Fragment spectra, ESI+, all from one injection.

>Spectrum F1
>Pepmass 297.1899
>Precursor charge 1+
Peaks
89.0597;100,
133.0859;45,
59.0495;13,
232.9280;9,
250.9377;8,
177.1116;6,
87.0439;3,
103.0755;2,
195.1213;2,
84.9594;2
C13H29O7+; most likely C13H28O7 as [M+H]+. No structure assigned. Class: Organooxygen compounds. Confidence 0.99. Eluted at 134 s.
Peaks:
59.0495 = C3H7O+
89.0597 = C4H9O2+
133.0859 = C6H13O3+
177.1116 = C8H17O4+
Candidates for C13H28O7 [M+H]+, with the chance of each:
hexaethylene glycol monomethyl ether, COCCOCCOCCOCCOCCOCCO 0.19
CC(CO)OCCOCCOCCOCCOCCO (in silico) 0.11
OCCCOCCOCCOCCOCCOCCO 0.10
CC(O)COCCOCCOCCOCCOCCO 0.09
not listed 0.51

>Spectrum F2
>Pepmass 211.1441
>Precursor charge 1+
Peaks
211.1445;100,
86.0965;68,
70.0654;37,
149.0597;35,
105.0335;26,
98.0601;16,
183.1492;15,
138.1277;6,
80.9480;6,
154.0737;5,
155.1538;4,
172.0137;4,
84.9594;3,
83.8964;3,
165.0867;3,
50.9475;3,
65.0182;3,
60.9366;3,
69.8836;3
Tentative: Cyclo(proline-leucine) (C11H18N2O2, [M+H]+), CC(C)CC1N=C(O)C2CCCN2C1=O, or a close isomer. (Carboxylic acids and derivatives). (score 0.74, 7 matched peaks). Eluted at 143 s.
Peaks:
70.0654 = C4H8N+
86.0965 = C5H12N+
98.0601 = C5H8NO+
138.1277 = C9H16N+ (C2H3NO2 lost)
155.1538 = C9H19N2+ (C2O2 lost)
183.1492 = C10H19N2O+ (CO lost)
211.1445 = precursor

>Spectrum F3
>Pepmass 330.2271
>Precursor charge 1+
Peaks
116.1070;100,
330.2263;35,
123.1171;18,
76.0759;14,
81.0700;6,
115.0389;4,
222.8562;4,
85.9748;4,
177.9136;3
C17H32NO5+; most likely C17H31NO5 as [M+H]+. No structure assigned. Confidence 0.95. Eluted at 150 s.
Peaks:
76.0759 = C3H10NO+
81.0700 = C6H9+
115.0389 = C5H7O3+
116.1070 = C6H14NO+
123.1171 = C9H15+
330.2263 = precursor
Candidates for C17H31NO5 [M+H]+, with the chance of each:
COCCN1C(C)(C)CC(OC(=O)CCCC(=O)O)CC1(C)C (in silico) 0.09
COCCN1C(C)(C)CC(OC(=O)CCC(=O)OC)CC1(C)C (in silico) 0.06
not listed 0.85

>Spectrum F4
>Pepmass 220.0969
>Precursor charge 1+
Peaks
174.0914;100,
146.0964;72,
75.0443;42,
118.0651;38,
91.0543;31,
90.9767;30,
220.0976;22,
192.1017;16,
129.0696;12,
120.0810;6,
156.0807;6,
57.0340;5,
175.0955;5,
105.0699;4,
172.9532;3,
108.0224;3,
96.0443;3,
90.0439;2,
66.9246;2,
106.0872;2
Composition C12H14NO3+; not identified further. Confidence 1.00. Eluted at 184 s.
Peaks:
57.0340 = C3H5O+
75.0443 = C3H7O2+
91.0543 = C7H7+
105.0699 = C8H9+
118.0651 = C8H8N+
120.0810 = C8H10N+
129.0696 = C10H9+ (C2H5NO3 lost)
146.0964 = C10H12N+ (C2H2O3 lost)
156.0807 = C11H10N+ (CH2O2 + H2O lost)
174.0914 = C11H12NO+ (CH2O2 lost)
192.1017 = C11H14NO2+ (CO lost)
220.0976 = precursor

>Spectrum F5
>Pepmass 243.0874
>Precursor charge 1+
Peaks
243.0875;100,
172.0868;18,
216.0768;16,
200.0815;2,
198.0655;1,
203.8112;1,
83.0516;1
Best structure, with high confidence: lumichrome, Cc1cc2nc3[nH]c(=O)[nH]c(=O)c3nc2cc1C (C12H10N4O2, [M+H]+). Confidence 0.94. Eluted at 193 s.
Peaks:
172.0868 = C10H10N3+ (C2HNO2 lost)
198.0655 = C11H8N3O+ (CH3NO lost)
200.0815 = C11H10N3O+ (HNCO lost)
216.0768 = C11H10N3O2+ (HCN lost)
243.0875 = precursor
Candidates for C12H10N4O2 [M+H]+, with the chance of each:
lumichrome, Cc1cc2nc3[nH]c(=O)[nH]c(=O)c3nc2cc1C 0.94
not listed 0.06

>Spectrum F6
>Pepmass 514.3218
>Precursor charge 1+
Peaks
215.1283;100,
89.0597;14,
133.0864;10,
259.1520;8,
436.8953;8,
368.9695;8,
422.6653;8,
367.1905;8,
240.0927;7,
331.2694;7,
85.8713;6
C23H48NO11+; most likely C23H44O11 as [M+NH4]+. No structure assigned. Confidence 0.95. Eluted at 239 s.
Peaks:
89.0597 = C4H9O2+
133.0864 = C6H13O3+
215.1283 = C11H19O4+

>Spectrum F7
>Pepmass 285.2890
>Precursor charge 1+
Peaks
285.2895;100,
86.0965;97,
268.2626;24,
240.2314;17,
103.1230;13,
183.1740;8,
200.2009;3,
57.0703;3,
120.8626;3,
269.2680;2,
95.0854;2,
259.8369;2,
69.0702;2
C17H37N2O+; most likely C17H36N2O as [M+H]+. No structure assigned. Class: Fatty Acyls. Confidence 0.98. Eluted at 297 s.
Peaks:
86.0965 = C5H12N+
103.1230 = C5H15N2+
183.1740 = C12H23O+
240.2314 = C15H30NO+ (C2H7N lost)
268.2626 = C17H34NO+ (NH3 lost)
285.2895 = precursor
Candidates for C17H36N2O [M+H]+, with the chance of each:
N-(5-aminopentyl)dodecanamide, CCCCCCCCCCCC(=O)NCCCCCN (in silico) 0.09
7-amino-N-decylheptanamide, CCCCCCCCCCNC(=O)CCCCCCN 0.05
N-(6-aminohexyl)undecanamide, CCCCCCCCCCC(=O)NCCCCCCN 0.03
not listed 0.83

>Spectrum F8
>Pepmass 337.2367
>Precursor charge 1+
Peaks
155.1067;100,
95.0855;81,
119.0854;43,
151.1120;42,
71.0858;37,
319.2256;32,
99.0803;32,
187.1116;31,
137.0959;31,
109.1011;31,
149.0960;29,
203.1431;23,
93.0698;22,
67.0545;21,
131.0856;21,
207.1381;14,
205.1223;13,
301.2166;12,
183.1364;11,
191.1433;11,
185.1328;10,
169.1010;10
Composition C20H33O4+; not identified further. Confidence 0.98. Eluted at 362 s.
Peaks:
67.0545 = C5H7+
71.0858 = C5H11+
93.0698 = C7H9+
95.0855 = C7H11+
99.0803 = C6H11O+
109.1011 = C8H13+
119.0854 = C9H11+
131.0856 = C10H11+
137.0959 = C9H13O+
149.0960 = C10H13O+
151.1120 = C10H15O+
155.1067 = C9H15O2+
169.1010 = C13H13+
185.1328 = C14H17+
191.1433 = C13H19O+
203.1431 = C14H19O+
205.1223 = C13H17O2+
207.1381 = C13H19O2+
301.2166 = C20H29O2+ (2 H2O lost)
319.2256 = C20H31O3+ (H2O lost)

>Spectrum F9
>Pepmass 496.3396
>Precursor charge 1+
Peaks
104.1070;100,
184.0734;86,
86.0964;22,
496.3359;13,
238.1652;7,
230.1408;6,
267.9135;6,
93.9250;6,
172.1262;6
Fragments are those of a lysophosphatidylcholine. Mass fits LPC 16:0, C24H50NO7P, as [M+H]+. The spectrum gives chain length, not branching or attachment site. Eluted at 378 s.
Peaks:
86.0964 = C5H12N+
104.1070 = C5H14NO+
184.0734 = C5H15NO4P+
496.3359 = precursor

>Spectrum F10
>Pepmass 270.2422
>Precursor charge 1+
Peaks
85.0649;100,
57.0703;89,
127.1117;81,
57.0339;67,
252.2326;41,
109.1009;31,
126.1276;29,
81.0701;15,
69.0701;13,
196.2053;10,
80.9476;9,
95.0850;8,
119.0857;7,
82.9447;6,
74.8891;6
Composition C16H32NO2+; not identified further. Confidence 0.94. Eluted at 382 s.
Peaks:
57.0339 = C3H5O+
57.0703 = C4H9+
69.0701 = C5H9+
81.0701 = C6H9+
85.0649 = C5H9O+
95.0850 = C7H11+
109.1009 = C8H13+
119.0857 = C9H11+
126.1276 = C8H16N+
127.1117 = C8H15O+
196.2053 = C13H26N+ (C3H6O2 lost)
252.2326 = C16H30NO+ (H2O lost)

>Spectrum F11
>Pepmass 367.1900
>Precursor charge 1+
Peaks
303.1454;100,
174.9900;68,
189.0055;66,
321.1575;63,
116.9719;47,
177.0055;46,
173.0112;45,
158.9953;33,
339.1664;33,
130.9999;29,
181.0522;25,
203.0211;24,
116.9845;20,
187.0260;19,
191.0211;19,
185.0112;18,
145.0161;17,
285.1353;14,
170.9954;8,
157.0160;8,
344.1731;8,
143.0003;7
Not annotated. Eluted at 442 s.

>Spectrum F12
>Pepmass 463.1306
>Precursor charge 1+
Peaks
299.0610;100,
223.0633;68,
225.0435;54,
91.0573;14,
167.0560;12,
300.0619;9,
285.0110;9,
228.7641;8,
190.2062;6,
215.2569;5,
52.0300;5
Composition C23H22F3N2O3S+; not identified further. Confidence 0.99. Eluted at 443 s.
Peaks:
91.0573 = C4H11S+
299.0610 = C16H13NO3S+•

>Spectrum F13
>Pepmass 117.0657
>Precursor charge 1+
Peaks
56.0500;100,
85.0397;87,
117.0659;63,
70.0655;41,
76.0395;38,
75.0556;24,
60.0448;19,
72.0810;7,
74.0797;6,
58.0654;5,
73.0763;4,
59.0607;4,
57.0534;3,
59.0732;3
Composition C4H9N2O2+; not identified further. Confidence 1.00. Eluted at 702 s.
Peaks:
56.0500 = C3H6N+ (CH3NO2 lost)
58.0654 = C3H8N+ (CHNO2 lost)
60.0448 = C2H6NO+ (C2H3NO lost)
73.0763 = C3H9N2+ (CO2 lost)
75.0556 = C2H7N2O+ (C2H2O lost)
76.0395 = C2H6NO2+ (C2H3N lost)
85.0397 = C3H5N2O+ (CH4O lost)
117.0659 = precursor

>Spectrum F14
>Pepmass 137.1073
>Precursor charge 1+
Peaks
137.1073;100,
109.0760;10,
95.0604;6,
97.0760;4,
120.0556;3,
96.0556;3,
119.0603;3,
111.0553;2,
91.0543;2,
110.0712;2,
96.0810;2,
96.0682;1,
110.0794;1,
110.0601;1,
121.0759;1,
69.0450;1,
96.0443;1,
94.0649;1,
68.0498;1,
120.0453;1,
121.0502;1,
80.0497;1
Composition C8H13N2+; not identified further. Confidence 0.98. Eluted at 709 s.
Peaks:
68.0498 = C4H6N+ (C4H7N lost)
69.0450 = C3H5N2+ (C5H8 lost)
80.0497 = C5H6N+ (C3H7N lost)
91.0543 = C7H7+ (CH6N2 lost)
94.0649 = C6H8N+ (C2H5N lost)
95.0604 = C5H7N2+ (C3H6 lost)
96.0810 = C6H10N+ (C2H3N lost)
97.0760 = C5H9N2+ (C3H4 lost)
109.0760 = C6H9N2+ (C2H4 lost)
121.0759 = C7H9N2+ (CH4 lost)
137.1073 = precursor
Candidates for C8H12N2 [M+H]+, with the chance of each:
2-ethyl-3,5-dimethylpyrazine, CCc1ncc(C)nc1C 0.14
2,3,5,6-Tetramethylpyrazine, Cc1nc(C)c(C)nc1C 0.06
3-Ethyl-2,5-dimethylpyrazine, CCc1nc(C)cnc1C 0.06
2-Isopropyl-5-methylpyrazine, Cc1cnc(C(C)C)cn1 0.04
5-Ethyl-2,3-dimethylpyrazine, CCc1cnc(C)c(C)n1 0.03
not listed 0.67

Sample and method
Organism or sample type: Homo sapiens
Instrument: Q Exactive
Preparation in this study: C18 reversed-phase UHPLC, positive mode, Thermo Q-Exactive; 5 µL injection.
This injection: time: 12:00; method: C18 reversed-phase, positive mode, Q Exactive
Data set: SEED - - part 1 Jan 2018
MassIVE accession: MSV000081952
